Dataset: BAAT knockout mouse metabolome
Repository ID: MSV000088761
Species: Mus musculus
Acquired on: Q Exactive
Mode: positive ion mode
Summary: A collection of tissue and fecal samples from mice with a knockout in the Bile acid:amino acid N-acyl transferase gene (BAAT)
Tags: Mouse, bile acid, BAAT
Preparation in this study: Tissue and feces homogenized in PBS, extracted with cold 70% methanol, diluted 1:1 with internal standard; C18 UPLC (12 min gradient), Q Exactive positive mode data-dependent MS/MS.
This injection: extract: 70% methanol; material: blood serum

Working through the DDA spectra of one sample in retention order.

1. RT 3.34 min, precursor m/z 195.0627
58.065 / 7.0
89.060 / 100.0 = C4H9O2+
107.070 / 6.5 = C4H11O3+
133.086 / 19.7
135.044 / 18.9 = C8H7O2+
195.063 / 18.0 = precursor
Interpretation: The ion is C8H12NaO4+. This ion alone may not settle the call.

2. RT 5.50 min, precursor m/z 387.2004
55.054 / 63.2 = C4H7+
67.054 / 59.6 = C5H7+
69.070 / 81.7 = C5H9+
79.054 / 40.7 = C6H7+
81.070 / 29.8 = C6H9+
83.086 / 22.9 = C6H11+
85.028 / 100.0 = C4H5O2+
93.070 / 14.3 = C7H9+
97.101 / 58.4 = C7H13+
107.085 / 28.3 = C8H11+
109.101 / 18.5 = C8H13+
117.070 / 11.5 = C9H9+
125.096 / 61.5 = C8H13O+
131.034 / 21.2 = C5H7O4+
135.080 / 12.4 = C9H11O+
153.091 / 51.1 = C9H13O2+
171.101 / 35.1 = C9H15O3+
189.111 / 51.2 = C9H17O4+
199.097 / 49.6 = C10H15O4+
239.164 / 35.8 = C14H23O3+
369.191 / 56.6 = C19H29O7+
387.201 / 91.9 = precursor
Interpretation: The ion is C19H31O8+.

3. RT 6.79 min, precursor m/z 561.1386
74.899 / 5.5
104.107 / 9.1
127.876 / 6.4
184.073 / 10.8
307.384 / 6.3
338.666 / 5.7
413.129 / 6.5
512.113 / 8.6
529.114 / 14.7 = C23H14FN10O5+
530.118 / 17.1 = C23H15FN10O5+•
543.130 / 21.6 = C24H16FN10O5+
561.138 / 100.0 = precursor
Interpretation: Level 4: C24H18FN10O6+.
